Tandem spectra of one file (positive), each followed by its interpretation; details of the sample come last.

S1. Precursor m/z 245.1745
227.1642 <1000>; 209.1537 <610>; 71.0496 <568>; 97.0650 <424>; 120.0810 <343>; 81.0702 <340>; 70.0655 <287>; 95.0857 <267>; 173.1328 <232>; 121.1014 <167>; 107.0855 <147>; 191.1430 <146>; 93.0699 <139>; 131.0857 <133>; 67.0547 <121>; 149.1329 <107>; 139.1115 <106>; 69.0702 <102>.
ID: Unassigned. tR 8.1 min.

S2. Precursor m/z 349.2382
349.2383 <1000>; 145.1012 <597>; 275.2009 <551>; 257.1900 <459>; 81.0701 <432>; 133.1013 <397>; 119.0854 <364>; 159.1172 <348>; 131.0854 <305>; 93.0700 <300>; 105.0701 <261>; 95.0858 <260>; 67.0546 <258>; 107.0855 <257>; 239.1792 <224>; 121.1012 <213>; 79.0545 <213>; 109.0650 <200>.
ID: Composition C21H33O4+; not identified further. (p = 1.00). tR 8.2 min.
Peak formulas, by exact mass: 67.0546 C5H7+ | 79.0545 C6H7+ | 81.0701 C6H9+ | 93.0700 C7H9+ | 95.0858 C7H11+ | 105.0701 C8H9+ | 107.0855 C8H11+ | 109.0650 C7H9O+ | 119.0854 C9H11+ | 121.1012 C9H13+ | 131.0854 C10H11+ | 133.1013 C10H13+ | 145.1012 C11H13+ | 159.1172 C12H15+ | 239.1792 C18H23+ | 257.1900 C18H25O+ (loss of C3H8O3) | 275.2009 C18H27O2+ (loss of C3H6O2) | 349.2383 C21H33O4+ precursor

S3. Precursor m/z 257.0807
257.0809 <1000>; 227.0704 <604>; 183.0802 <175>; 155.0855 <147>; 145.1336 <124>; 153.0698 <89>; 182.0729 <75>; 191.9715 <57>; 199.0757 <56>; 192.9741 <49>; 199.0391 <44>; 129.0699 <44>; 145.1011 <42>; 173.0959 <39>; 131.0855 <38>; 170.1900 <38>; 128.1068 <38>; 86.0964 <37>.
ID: Best formula C15H12O4 as [M+H]+; not identified further. tR 8.2 min.
Peak formulas, by exact mass: 129.0699 C10H9+ | 153.0698 C12H9+ | 155.0855 C12H11+ | 173.0959 C12H13O+ (loss of C3O3) | 182.0729 C13H10O+• | 183.0802 C13H11O+ (loss of C2H2O3) | 199.0391 C12H7O3+ (loss of C3H6O) | 199.0757 C13H11O2+ (loss of C2H2O2) | 227.0704 C14H11O3+ (loss of CH2O) | 257.0809 C15H13O4+ precursor

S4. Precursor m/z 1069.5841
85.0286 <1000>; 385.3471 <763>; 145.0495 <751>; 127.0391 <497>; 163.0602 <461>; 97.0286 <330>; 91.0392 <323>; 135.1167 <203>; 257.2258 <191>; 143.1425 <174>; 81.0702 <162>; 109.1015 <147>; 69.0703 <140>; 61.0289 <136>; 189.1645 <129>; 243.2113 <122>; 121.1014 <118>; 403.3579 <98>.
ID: Composition C51H89O23+; not identified further. Likely class: Steroids and steroid derivatives. (p = 0.99). tR 8.2 min.
Peak formulas, by exact mass: 61.0289 C2H5O2+ | 69.0703 C5H9+ | 81.0702 C6H9+ | 85.0286 C4H5O2+ | 91.0392 C3H7O3+ | 97.0286 C5H5O2+ | 109.1015 C8H13+ | 121.1014 C9H13+ | 127.0391 C6H7O3+ | 135.1167 C10H15+ | 143.1425 C9H19O+ | 145.0495 C6H9O4+ | 163.0602 C6H11O5+ | 189.1645 C14H21+ | 243.2113 C18H27+ | 257.2258 C19H29+ | 385.3471 C27H45O+ | 403.3579 C27H47O2+

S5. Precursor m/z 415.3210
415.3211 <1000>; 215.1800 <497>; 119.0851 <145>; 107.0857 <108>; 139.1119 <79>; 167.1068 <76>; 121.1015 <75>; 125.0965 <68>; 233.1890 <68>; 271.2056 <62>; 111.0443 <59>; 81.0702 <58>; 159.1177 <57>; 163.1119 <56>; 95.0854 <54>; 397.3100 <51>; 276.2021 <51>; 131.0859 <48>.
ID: Composition C27H43O3+; not identified further. (p = 1.00). tR 8.4 min.
Peak formulas, by exact mass: 81.0702 C6H9+ | 95.0854 C7H11+ | 107.0857 C8H11+ | 111.0443 C6H7O2+ | 119.0851 C9H11+ | 121.1015 C9H13+ | 125.0965 C8H13O+ | 131.0859 C10H11+ | 139.1119 C9H15O+ | 159.1177 C12H15+ | 163.1119 C11H15O+ | 167.1068 C10H15O2+ | 215.1800 C16H23+ | 271.2056 C19H27O+ | 397.3100 C27H41O2+ (loss of H2O) | 415.3211 C27H43O3+ precursor

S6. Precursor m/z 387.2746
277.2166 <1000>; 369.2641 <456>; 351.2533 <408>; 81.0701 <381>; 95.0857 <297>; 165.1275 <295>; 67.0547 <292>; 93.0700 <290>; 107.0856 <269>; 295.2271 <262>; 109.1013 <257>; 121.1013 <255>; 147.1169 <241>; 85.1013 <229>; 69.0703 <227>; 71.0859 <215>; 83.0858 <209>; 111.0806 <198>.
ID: Ion C21H39O6+, likely [M+H]+ of C21H38O6; structure open. (p = 0.77). tR 8.6 min.
Peak formulas, by exact mass: 67.0547 C5H7+ | 69.0703 C5H9+ | 71.0859 C5H11+ | 81.0701 C6H9+ | 83.0858 C6H11+ | 85.1013 C6H13+ | 93.0700 C7H9+ | 95.0857 C7H11+ | 107.0856 C8H11+ | 109.1013 C8H13+ | 111.0806 C7H11O+ | 121.1013 C9H13+ | 147.1169 C11H15+ | 165.1275 C11H17O+ | 277.2166 C18H29O2+ | 295.2271 C18H31O3+ (loss of C3H8O3) | 351.2533 C21H35O4+ (loss of 2 H2O) | 369.2641 C21H37O5+ (loss of H2O)

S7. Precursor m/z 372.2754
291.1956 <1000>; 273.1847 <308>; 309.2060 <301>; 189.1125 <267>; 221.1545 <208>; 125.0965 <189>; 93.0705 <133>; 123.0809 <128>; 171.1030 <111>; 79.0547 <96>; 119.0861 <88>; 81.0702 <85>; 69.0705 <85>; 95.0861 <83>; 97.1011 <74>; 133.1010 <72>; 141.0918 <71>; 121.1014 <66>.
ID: Composition C20H38NO5+; not identified further. This ion alone may not settle the call. (p = 0.92). tR 8.9 min.
Peak formulas, by exact mass: 69.0705 C5H9+ | 79.0547 C6H7+ | 81.0702 C6H9+ | 93.0705 C7H9+ | 95.0861 C7H11+ | 97.1011 C7H13+ | 119.0861 C9H11+ | 121.1014 C9H13+ | 123.0809 C8H11O+ | 125.0965 C8H13O+ | 133.1010 C10H13+ | 141.0918 C8H13O2+ | 189.1125 C9H17O4+ | 273.1847 C18H25O2+ (loss of C2H13NO3) | 291.1956 C18H27O3+ (loss of C2H11NO2) | 309.2060 C18H29O4+ (loss of C2H9NO)

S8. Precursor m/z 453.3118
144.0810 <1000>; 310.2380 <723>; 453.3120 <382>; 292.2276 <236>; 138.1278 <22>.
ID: Ion C28H41N2O3+, likely [M+H]+ of C28H40N2O3; structure open. Likely class: Indoles and derivatives. (p = 0.97). tR 8.9 min.
Peak formulas, by exact mass: 144.0810 C10H10N+ | 292.2276 C18H30NO2+ | 310.2380 C18H32NO3+ | 453.3120 C28H41N2O3+ precursor

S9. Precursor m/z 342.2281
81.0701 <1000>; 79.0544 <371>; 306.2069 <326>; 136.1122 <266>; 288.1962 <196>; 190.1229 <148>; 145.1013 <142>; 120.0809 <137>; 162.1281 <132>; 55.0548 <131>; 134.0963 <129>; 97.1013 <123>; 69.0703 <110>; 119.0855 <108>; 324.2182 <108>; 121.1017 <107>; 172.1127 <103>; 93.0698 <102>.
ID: Best ion formula, uncertain: C18H32NO5+. (p = 0.74). tR 9.0 min.
Peak formulas, by exact mass: 55.0548 C4H7+ | 69.0703 C5H9+ | 79.0544 C6H7+ | 81.0701 C6H9+ | 93.0698 C7H9+ | 97.1013 C7H13+ | 119.0855 C9H11+ | 120.0809 C8H10N+ | 121.1017 C9H13+ | 134.0963 C9H12N+ | 136.1122 C9H14N+ | 145.1013 C11H13+ | 162.1281 C11H16N+ | 172.1127 C12H14N+ | 288.1962 C18H26NO2+ (loss of 3 H2O) | 306.2069 C18H28NO3+ (loss of 2 H2O) | 324.2182 C18H30NO4+ (loss of H2O)

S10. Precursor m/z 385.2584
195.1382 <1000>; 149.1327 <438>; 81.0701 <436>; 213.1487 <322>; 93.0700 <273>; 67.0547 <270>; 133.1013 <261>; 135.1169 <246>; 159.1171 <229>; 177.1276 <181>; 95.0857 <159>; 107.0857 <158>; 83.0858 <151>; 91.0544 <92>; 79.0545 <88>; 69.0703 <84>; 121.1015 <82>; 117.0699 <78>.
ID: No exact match. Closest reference: MG 18:3 ([M+H]+ 353.2686), shifted by +31.9898 (+O2). That gives C21H36O6 ([M+H]+). The scaffold is a hypothesis. tR 9.1 min.
Peak formulas, by exact mass: 67.0547 C5H7+ | 69.0703 C5H9+ | 79.0545 C6H7+ | 81.0701 C6H9+ | 83.0858 C6H11+ | 91.0544 C7H7+ | 93.0700 C7H9+ | 95.0857 C7H11+ | 107.0857 C8H11+ | 117.0699 C9H9+ | 121.1015 C9H13+ | 133.1013 C10H13+ | 135.1169 C10H15+ | 149.1327 C11H17+ | 159.1171 C12H15+ | 195.1382 C12H19O2+

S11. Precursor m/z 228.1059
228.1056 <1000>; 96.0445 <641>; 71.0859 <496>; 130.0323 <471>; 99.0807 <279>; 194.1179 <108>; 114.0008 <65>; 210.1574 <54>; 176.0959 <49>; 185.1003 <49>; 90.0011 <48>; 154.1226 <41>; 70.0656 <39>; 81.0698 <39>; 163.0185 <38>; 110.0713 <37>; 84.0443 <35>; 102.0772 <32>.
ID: Composition C11H18NO2S+; not identified further. (p = 0.97). tR 9.4 min.
Peak formulas, by exact mass: 70.0656 C4H8N+ | 71.0859 C5H11+ | 81.0698 C6H9+ | 84.0443 C4H6NO+ | 90.0011 C2H4NOS+ | 96.0445 C5H6NO+ | 99.0807 C6H11O+ | 114.0008 C4H4NOS+ | 130.0323 C5H8NOS+ (loss of C6H10O) | 154.1226 C9H16NO+ (loss of C2H2OS) | 185.1003 C10H17OS+ (loss of HNCO) | 194.1179 C11H16NO2+ (loss of H2S) | 228.1056 C11H18NO2S+ precursor

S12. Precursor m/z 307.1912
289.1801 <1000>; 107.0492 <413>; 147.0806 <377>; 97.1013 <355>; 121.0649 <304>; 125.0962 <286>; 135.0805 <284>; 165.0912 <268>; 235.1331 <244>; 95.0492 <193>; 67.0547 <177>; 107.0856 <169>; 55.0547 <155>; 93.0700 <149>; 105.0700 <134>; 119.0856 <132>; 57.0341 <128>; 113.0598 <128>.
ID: Composition C18H27O4+; not identified further. (p = 1.00). tR 9.5 min.
Peak formulas, by exact mass: 55.0547 C4H7+ | 57.0341 C3H5O+ | 67.0547 C5H7+ | 93.0700 C7H9+ | 95.0492 C6H7O+ | 97.1013 C7H13+ | 105.0700 C8H9+ | 107.0492 C7H7O+ | 107.0856 C8H11+ | 113.0598 C6H9O2+ | 119.0856 C9H11+ | 121.0649 C8H9O+ | 125.0962 C8H13O+ | 135.0805 C9H11O+ | 147.0806 C10H11O+ | 165.0912 C10H13O2+ | 235.1331 C14H19O3+ (loss of C4H8O) | 289.1801 C18H25O3+ (loss of H2O)

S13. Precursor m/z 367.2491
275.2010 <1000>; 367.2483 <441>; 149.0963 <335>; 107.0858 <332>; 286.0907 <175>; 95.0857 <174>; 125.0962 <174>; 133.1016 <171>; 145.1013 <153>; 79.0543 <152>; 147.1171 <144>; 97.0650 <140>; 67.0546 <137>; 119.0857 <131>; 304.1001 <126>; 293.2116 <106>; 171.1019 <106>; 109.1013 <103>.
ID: Composition C21H35O5+; not identified further. (p = 0.99). tR 9.6 min.
Peak formulas, by exact mass: 67.0546 C5H7+ | 79.0543 C6H7+ | 95.0857 C7H11+ | 97.0650 C6H9O+ | 107.0858 C8H11+ | 109.1013 C8H13+ | 119.0857 C9H11+ | 125.0962 C8H13O+ | 133.1016 C10H13+ | 145.1013 C11H13+ | 147.1171 C11H15+ | 149.0963 C10H13O+ | 171.1019 C9H15O3+ | 275.2010 C18H27O2+ (loss of C3H8O3) | 293.2116 C18H29O3+ (loss of C3H6O2) | 367.2483 C21H35O5+ precursor

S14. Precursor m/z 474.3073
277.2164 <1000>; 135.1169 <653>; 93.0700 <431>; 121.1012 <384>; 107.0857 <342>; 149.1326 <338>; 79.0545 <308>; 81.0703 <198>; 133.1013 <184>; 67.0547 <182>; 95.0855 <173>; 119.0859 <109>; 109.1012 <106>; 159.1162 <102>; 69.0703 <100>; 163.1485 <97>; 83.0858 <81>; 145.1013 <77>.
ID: Ion C24H44NO8+, likely [M+NH4]+ of C24H40O8; structure open. (p = 0.95). tR 10.1 min.
Peak formulas, by exact mass: 67.0547 C5H7+ | 69.0703 C5H9+ | 79.0545 C6H7+ | 81.0703 C6H9+ | 83.0858 C6H11+ | 93.0700 C7H9+ | 95.0855 C7H11+ | 107.0857 C8H11+ | 109.1012 C8H13+ | 119.0859 C9H11+ | 121.1012 C9H13+ | 133.1013 C10H13+ | 135.1169 C10H15+ | 145.1013 C11H13+ | 149.1326 C11H17+ | 159.1162 C12H15+ | 163.1485 C12H19+ | 277.2164 C18H29O2+

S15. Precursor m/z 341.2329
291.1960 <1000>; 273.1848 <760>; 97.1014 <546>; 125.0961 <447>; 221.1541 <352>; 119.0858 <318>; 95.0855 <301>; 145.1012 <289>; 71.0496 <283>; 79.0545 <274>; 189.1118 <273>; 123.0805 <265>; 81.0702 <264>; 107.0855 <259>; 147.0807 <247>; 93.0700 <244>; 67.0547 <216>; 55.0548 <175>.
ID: Best ion formula, uncertain: C19H33O5+. (p = 0.50). tR 10.1 min.
Peak formulas, by exact mass: 55.0548 C4H7+ | 67.0547 C5H7+ | 71.0496 C4H7O+ | 79.0545 C6H7+ | 81.0702 C6H9+ | 93.0700 C7H9+ | 95.0855 C7H11+ | 97.1014 C7H13+ | 107.0855 C8H11+ | 119.0858 C9H11+ | 123.0805 C8H11O+ | 125.0961 C8H13O+ | 145.1012 C11H13+ | 147.0807 C10H11O+ | 189.1118 C9H17O4+ | 221.1541 C14H21O2+ | 273.1848 C18H25O2+ (loss of CH8O3) | 291.1960 C18H27O3+ (loss of CH6O2)

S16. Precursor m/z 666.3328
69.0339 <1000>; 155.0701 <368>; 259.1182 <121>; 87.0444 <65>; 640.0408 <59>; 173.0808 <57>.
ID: Ion C30H52NO15+, likely [M+NH4]+ of C30H48O15; structure open. Likely class: Carboxylic acids and derivatives. (p = 0.95). tR 10.5 min.
Structure candidates for C30H48O15 [M+NH4]+, most likely first: CCOC(=O)CC(C)OC(=O)CC(C)OC(=O)CC(C)OC(=O)CC(C)OC(=O)CC(C)OC(=O)CC(C)OC(=O)CC(C)O (in silico): 17% | other: 83%
Peak formulas, by exact mass: 69.0339 C4H5O+ | 87.0444 C4H7O2+ | 155.0701 C8H11O3+ | 173.0808 C8H13O4+ | 259.1182 C12H19O6+

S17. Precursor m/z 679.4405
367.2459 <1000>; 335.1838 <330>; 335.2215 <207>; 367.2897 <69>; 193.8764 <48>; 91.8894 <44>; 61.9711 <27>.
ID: No annotation. tR 10.6 min.

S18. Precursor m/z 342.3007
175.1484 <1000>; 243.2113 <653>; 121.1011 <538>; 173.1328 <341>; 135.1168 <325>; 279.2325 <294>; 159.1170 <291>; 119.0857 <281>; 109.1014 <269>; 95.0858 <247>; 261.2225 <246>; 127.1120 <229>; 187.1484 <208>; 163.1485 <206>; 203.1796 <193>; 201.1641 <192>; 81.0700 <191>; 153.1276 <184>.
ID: Best ion formula, uncertain: C20H40NO3+. (p = 0.50). tR 10.7 min.
Peak formulas, by exact mass: 81.0700 C6H9+ | 95.0858 C7H11+ | 109.1014 C8H13+ | 119.0857 C9H11+ | 121.1011 C9H13+ | 127.1120 C8H15O+ | 135.1168 C10H15+ | 153.1276 C10H17O+ | 159.1170 C12H15+ | 163.1485 C12H19+ | 173.1328 C13H17+ | 175.1484 C13H19+ | 187.1484 C14H19+ | 243.2113 C18H27+ (loss of C2H13NO3) | 261.2225 C18H29O+ (loss of C2H11NO2) | 279.2325 C18H31O2+ (loss of C2H9NO)

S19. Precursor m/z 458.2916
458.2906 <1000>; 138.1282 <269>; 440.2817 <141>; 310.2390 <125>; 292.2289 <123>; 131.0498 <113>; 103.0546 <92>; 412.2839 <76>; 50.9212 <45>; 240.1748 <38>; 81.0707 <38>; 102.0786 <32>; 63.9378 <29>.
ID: Composition C27H40NO5+; not identified further. (p = 0.99). tR 10.8 min.
Peak formulas, by exact mass: 81.0707 C6H9+ | 103.0546 C8H7+ | 131.0498 C9H7O+ | 138.1282 C9H16N+ | 240.1748 C17H22N+ | 310.2390 C18H32NO3+ | 412.2839 C26H38NO3+ (loss of CH2O2) | 440.2817 C27H38NO4+ (loss of H2O) | 458.2906 C27H40NO5+ precursor

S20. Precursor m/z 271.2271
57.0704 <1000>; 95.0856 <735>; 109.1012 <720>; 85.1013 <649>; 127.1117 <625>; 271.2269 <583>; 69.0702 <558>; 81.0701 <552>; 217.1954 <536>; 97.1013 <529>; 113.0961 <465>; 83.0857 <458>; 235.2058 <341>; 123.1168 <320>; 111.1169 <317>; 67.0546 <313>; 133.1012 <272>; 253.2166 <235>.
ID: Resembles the [M+H]+ spectrum of 12-Hydroxy lauric acid (O=C(O)CCCCCCCCCCCO, m/z 217.1798); the precursor differs by +C4H6. Likely C16H30O3, observed as [M+H]+. The scaffold is a hypothesis. tR 10.8 min.
Peak formulas, by exact mass: 57.0704 C4H9+ | 67.0546 C5H7+ | 69.0702 C5H9+ | 81.0701 C6H9+ | 83.0857 C6H11+ | 85.1013 C6H13+ | 95.0856 C7H11+ | 97.1013 C7H13+ | 109.1012 C8H13+ | 111.1169 C8H15+ | 113.0961 C7H13O+ | 123.1168 C9H15+ | 127.1117 C8H15O+ | 133.1012 C10H13+ | 217.1954 C16H25+ (loss of 3 H2O) | 235.2058 C16H27O+ (loss of 2 H2O) | 253.2166 C16H29O2+ (loss of H2O) | 271.2269 C16H31O3+ precursor

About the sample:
Source: Bacteroides thetaiotaomicron
Acquired on: Q Exactive
Medium: PSB
Extract: C18 SPE, methanol-water (1:1)
Treatment: Tomato extract
Method: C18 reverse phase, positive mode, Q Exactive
Time: 72 h
Strain: VPI-5482
Study: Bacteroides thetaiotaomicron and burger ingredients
